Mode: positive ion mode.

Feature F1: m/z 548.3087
70.0649/46 <C4H8N+>,
86.0965/39 <C5H12N+>,
120.0799/10 <C8H10N+>,
136.0758/7 <C8H10NO+>,
157.0974/5 <C7H13N2O2+>,
279.1343/100 <C14H19N2O4+>,
548.3069/30 <C27H42N5O7+ precursor>
-> The ion is C27H42N5O7+. Likely class: Polypeptides. tR 6.1 min.

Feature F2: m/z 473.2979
72.0803/20 <C4H10N+>,
86.0962/100 <C5H12N+>,
129.1014/10 <C6H13N2O+>,
148.0602/12 <C5H10NO4+>,
185.1651/11 <C10H21N2O+>,
199.1803/14 <C11H23N2O+>,
227.1762/8,
247.1288/25 <C10H19N2O5+>,
261.1446/8 <C11H21N2O5+>,
473.2965/15 <C22H41N4O7+ precursor>
-> Ion C22H41N4O7+, likely [M+H]+ of C22H40N4O7; structure open. tR 4.7 min.

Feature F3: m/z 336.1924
72.0805/56 <C4H10N+>,
84.0804/81 <C5H10N+>,
86.0961/100 <C5H12N+>,
120.0804/53 <C8H10N+>,
129.1021/65 <C6H13N2O+>,
143.1177/76 <C7H15N2O+>,
166.0863/28 <C9H12NO2+>,
171.1488/33 <C9H19N2O+>,
189.0410/16 <C10H7NO3+•>,
229.1547/38 <C11H21N2O3+>
-> Tentative composition C17H26N3O4+. tR 5.9 min.
Chance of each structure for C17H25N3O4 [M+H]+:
Gly-Leu-Phe, CC(C)CC(NC(=O)CN)C(=O)NC(Cc1ccccc1)C(=O)O 16%
Ala-Val-Phe, CC(N)C(=O)NC(C(=O)NC(Cc1ccccc1)C(=O)O)C(C)C 11%
Leu-Gly-Phe, CC(C)CC(N)C(=O)NCC(=O)NC(Cc1ccccc1)C(=O)O 6%
Gly-Ile-Phe, CCC(C)C(NC(=O)CN)C(=O)NC(Cc1ccccc1)C(=O)O 5%
something else 62%

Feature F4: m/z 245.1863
86.0962/100 <C5H12N+>,
120.0808/10 <C8H10N+>,
132.1015/6 <C6H14NO2+>,
197.1276/5 <C10H17N2O2+>,
245.1855/10 <C12H25N2O3+ precursor>
-> Ion C12H25N2O3+, likely [M+H]+ of C12H24N2O3; structure open. Likely class: Carboxylic acids and derivatives. tR 2.5 min.
Chance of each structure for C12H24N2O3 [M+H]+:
Leucylleucine, CC(C)CC(N)C(=O)NC(CC(C)C)C(=O)O 17%
H-Leu-Ile-OH, CCC(C)C(NC(=O)C(N)CC(C)C)C(=O)O 6%
Isoleucylisoleucine, CCC(C)C(N)C(=O)NC(C(=O)O)C(C)CC 3%
something else 74%

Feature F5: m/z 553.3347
70.0648/36 <C4H8N+>,
86.0963/22 <C5H12N+>,
120.0804/9 <C8H10N+>,
129.1030/5 <C6H13N2O+>,
155.1180/4 <C8H15N2O+>,
183.1490/7 <C10H19N2O+>,
200.1400/20 <C9H18N3O2+>,
229.1548/72 <C11H21N2O3+>,
326.2078/100 <C16H28N3O4+>,
553.3332/14 <C26H45N6O7+ precursor>
-> Ion C26H45N6O7+, likely [M+H]+ of C26H44N6O7; structure open. Likely class: Polypeptides. tR 6.2 min.
Chance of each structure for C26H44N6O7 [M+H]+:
CCC(C)C(NC(=O)C(N)CC(N)=O)C(=O)N1CCCC1C(=O)N1CCCC1C(=O)NC(CC(C)C)C(=O)O 47%
something else 53%

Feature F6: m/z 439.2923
70.0649/98 <C4H8N+>,
86.0963/57 <C5H12N+>,
98.0599/11 <C5H8NO+>,
116.0704/39 <C5H10NO2+>,
183.1493/100 <C10H19N2O+>,
211.1445/47 <C11H19N2O2+>,
229.1549/23 <C11H21N2O3+>,
324.2279/32 <C17H30N3O3+>,
326.2072/8 <C16H28N3O4+>,
439.2917/91 <C22H39N4O5+ precursor>
-> Ion C22H39N4O5+, likely [M+H]+ of C22H38N4O5; structure open. Likely class: Polypeptides. tR 6.2 min.
Chance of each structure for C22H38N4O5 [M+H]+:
CC(C)CC(N)C(=O)N1CCCC1C(=O)N1CCCC1C(=O)NC(CC(C)C)C(=O)O 4%
CCC(C)C(NC(=O)C1CCCN1C(=O)C1CCCN1C(=O)C(N)CC(C)C)C(=O)O (in silico) 4%
CCC(C)C(N)C(=O)N1CCCC1C(=O)N1CCCC1C(=O)NC(C(=O)O)C(C)CC (in silico) 3%
CCC(C)C(N)C(=O)N1CCCC1C(=O)N1CCCC1C(=O)NC(CC(C)C)C(=O)O (in silico) 3%
something else 86%

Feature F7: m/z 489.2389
70.0647/69 <C4H8N+>,
72.0807/12 <C4H10N+>,
86.0961/88 <C5H12N+>,
104.0526/62 <C4H10NS+>,
148.0609/11 <C5H10NO4+>,
183.1491/80 <C10H19N2O+>,
211.1441/14 <C11H19N2O2+>,
261.1447/19 <C11H21N2O5+>,
342.1842/11 <C16H28N3O3S+>,
489.2379/100 <C21H37N4O7S+ precursor>
-> Ion C21H37N4O7S+, likely [M+H]+ of C21H36N4O7S; structure open. Likely class: Polypeptides. tR 4.5 min.
Chance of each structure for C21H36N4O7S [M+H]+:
CCC(C)C(NC(=O)C1CCCN1C(=O)C(N)CCSC)C(=O)NC(CCC(=O)O)C(=O)O (in silico) 15%
something else 85%

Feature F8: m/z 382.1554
70.0647/8 <C4H8N+>,
86.0961/11 <C5H12N+>,
120.0805/5 <C8H10N+>,
182.0491/100 <C6H8N5S+>,
266.1069/68 <C11H16N5OS+>,
382.1536/20 <C16H24N5O4S+ precursor>
-> Ion C16H24N5O4S+, likely [M+H]+ of C16H23N5O4S; structure open. Likely class: Purine nucleosides. tR 6.7 min.
Chance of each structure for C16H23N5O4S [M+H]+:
CSc1nc(NCC=C(C)CO)c2ncn(C3CC(O)C(CO)O3)c2n1 (in silico) 20%
something else 80%

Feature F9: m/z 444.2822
72.0801/12 <C4H10N+>,
86.0962/100 <C5H12N+>,
101.0708/18 <C4H9N2O+>,
129.1021/10 <C6H13N2O+>,
132.1016/27 <C6H14NO2+>,
157.1332/45 <C8H17N2O+>,
185.1282/34 <C9H17N2O2+>,
242.1502/21 <C11H20N3O3+>,
313.1871/26 <C14H25N4O4+>,
444.2813/28 <C20H38N5O6+ precursor>
-> Ion C20H38N5O6+, likely [M+H]+ of C20H37N5O6; structure open. Likely class: Polypeptides. tR 5.6 min.

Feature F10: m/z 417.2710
70.0647/12 <C4H8N+>,
86.0961/100 <C5H12N+>,
120.0808/10 <C8H10N+>,
129.1021/10 <C6H13N2O+>,
143.1185/7 <C7H15N2O+>,
187.1441/32 <C9H19N2O2+>,
203.1389/41 <C9H19N2O3+>,
215.1393/25 <C10H19N2O3+>,
310.2115/14 <C16H28N3O3+>,
417.2712/11 <C19H37N4O6+ precursor>
-> Ion C19H37N4O6+, likely [M+H]+ of C19H36N4O6; structure open. Likely class: Polypeptides. tR 4.9 min.

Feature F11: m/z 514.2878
70.0649/27 <C4H8N+>,
86.0966/22 <C5H12N+>,
143.1176/8 <C7H15N2O+>,
171.1133/6 <C8H15N2O2+>,
187.0707/6 <C7H11N2O4+>,
229.1550/100 <C11H21N2O3+>,
367.6957/5,
514.2864/17 <C23H40N5O8+ precursor>
-> Ion C23H40N5O8+, likely [M+H]+ of C23H39N5O8; structure open. tR 5.5 min.

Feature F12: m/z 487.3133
72.0803/15 <C4H10N+>,
86.0963/100 <C5H12N+>,
110.0700/5,
120.0807/18 <C8H10N+>,
143.1171/13 <C7H15N2O+>,
162.0761/22 <C6H12NO4+>,
185.1651/20 <C10H21N2O+>,
213.1588/16 <C11H21N2O2+>,
275.1605/36 <C12H23N2O5+>,
487.3122/19 <C23H43N4O7+ precursor>
-> Ion C23H43N4O7+, likely [M+H]+ of C23H42N4O7; structure open. Likely class: Polypeptides. tR 6.3 min.

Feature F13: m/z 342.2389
70.0650/100 <C4H8N+>,
72.0807/10 <C4H10N+>,
86.0963/52 <C5H12N+>,
98.0602/6 <C5H8NO+>,
120.0812/4,
129.1022/8 <C6H13N2O+>,
183.1490/14 <C10H19N2O+>,
211.1438/19 <C11H19N2O2+>,
229.1547/95 <C11H21N2O3+>,
342.2387/57 <C17H32N3O4+ precursor>
-> Putatively diprotin A (C17H31N3O4, [M+H]+): CCC(C)C(N)C(=O)N1CCCC1C(=O)NC(C(=O)O)C(C)CC Isomers are not excluded. Compound class: Organic acids and derivatives / Carboxylic acids and derivatives. tR 5.6 min.

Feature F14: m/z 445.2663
72.0802/9 <C4H10N+>,
86.0961/100 <C5H12N+>,
129.1018/4,
157.1332/28 <C8H17N2O+>,
185.1286/17 <C9H17N2O2+>,
199.1801/4,
242.1504/3,
261.1447/33 <C11H21N2O5+>,
298.2128/12 <C15H28N3O3+>,
445.2660/15 <C20H37N4O7+ precursor>
-> Ion C20H37N4O7+, likely [M+H]+ of C20H36N4O7; structure open. tR 4.9 min.

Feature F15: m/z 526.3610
70.0651/38 <C4H8N+>,
86.0964/49 <C5H12N+>,
120.0812/4 <C8H10N+>,
136.0759/4 <C8H10NO+>,
141.1024/8 <C7H13N2O+>,
169.0974/6 <C8H13N2O2+>,
199.1809/28 <C11H23N2O+>,
229.1548/100 <C11H21N2O3+>,
300.1921/24 <C14H26N3O4+>,
526.3593/19 <C26H48N5O6+ precursor>
-> Ion C26H48N5O6+, likely [M+H]+ of C26H47N5O6; structure open. Likely class: Polypeptides. tR 6.5 min.

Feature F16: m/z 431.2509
72.0806/16 <C4H10N+>,
86.0963/100 <C5H12N+>,
129.1020/14 <C6H13N2O+>,
132.1017/7 <C6H14NO2+>,
143.1174/10 <C7H15N2O+>,
171.1128/9 <C8H15N2O2+>,
229.1177/7 <C10H17N2O4+>,
261.1445/9 <C11H21N2O5+>,
300.1561/10,
431.2500/13 <C19H35N4O7+ precursor>
-> Ion C19H35N4O7+, likely [M+H]+ of C19H34N4O7; structure open. Likely class: Polypeptides. tR 5.1 min.

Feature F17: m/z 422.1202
90.0547/10 <C3H8NO2+>,
188.0338/65 <C10H6NO3+>,
201.0658/71 <C11H9N2O2+>,
229.0606/48 <C12H9N2O3+>,
231.0763/44 <C12H11N2O3+>,
259.0709/100 <C13H11N2O4+>,
305.0764/33 <C14H13N2O6+>,
358.1030/32 <C17H16N3O6+>,
404.1082/10 <C18H18N3O8+>,
422.1190/87 <C18H20N3O9+ precursor>
-> Ion C18H20N3O9+, likely [M+H]+ of C18H19N3O9; structure open. tR 6.7 min.

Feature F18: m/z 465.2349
70.0648/10 <C4H8N+>,
86.0961/100 <C5H12N+>,
120.0807/78 <C8H10N+>,
129.1023/9 <C6H13N2O+>,
143.1179/13 <C7H15N2O+>,
177.1026/5 <C10H13N2O+>,
205.0972/6 <C11H13N2O2+>,
247.1285/7 <C10H19N2O5+>,
318.1797/10,
465.2331/23 <C22H33N4O7+ precursor>
-> Ion C22H33N4O7+, likely [M+H]+ of C22H32N4O7; structure open. Likely class: Polypeptides. tR 5.6 min.

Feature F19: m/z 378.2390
72.0806/31 <C4H10N+>,
86.0962/100 <C5H12N+>,
120.0806/24 <C8H10N+>,
129.1025/7 <C6H13N2O+>,
185.1649/45 <C10H21N2O+>,
213.1600/57 <C11H21N2O2+>,
263.1390/8 <C14H19N2O3+>,
376.2228/7,
378.2402/4 <C20H32N3O4+ precursor>
-> Ion C20H32N3O4+, likely [M+H]+ of C20H31N3O4; structure open. Likely class: Polypeptides. tR 6.1 min.
Chance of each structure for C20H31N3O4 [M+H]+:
Ile-Val-Phe, CCC(C)C(N)C(=O)NC(C(=O)NC(Cc1ccccc1)C(=O)O)C(C)C 44%
Leu-Val-Phe, CC(C)CC(N)C(=O)NC(C(=O)NC(Cc1ccccc1)C(=O)O)C(C)C 4%
Val-Ile-Phe, CCC(C)C(NC(=O)C(N)C(C)C)C(=O)NC(Cc1ccccc1)C(=O)O 3%
something else 49%

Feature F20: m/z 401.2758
72.0807/28 <C4H10N+>,
86.0962/100 <C5H12N+>,
129.1025/38 <C6H13N2O+>,
157.0963/7 <C7H13N2O2+>,
188.0708/7 <C11H10NO2+>,
213.1598/5 <C11H21N2O2+>,
270.1810/21 <C13H24N3O3+>,
401.2737/8 <C19H37N4O5+ precursor>
-> Ion C19H37N4O5+, likely [M+H]+ of C19H36N4O5; structure open. Likely class: Polypeptides. tR 6.0 min.

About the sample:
Source: Vibrio
Instrument: impact II
Medium: agar
Strain: Of-T7-21
Extract: Lyophilized
Project: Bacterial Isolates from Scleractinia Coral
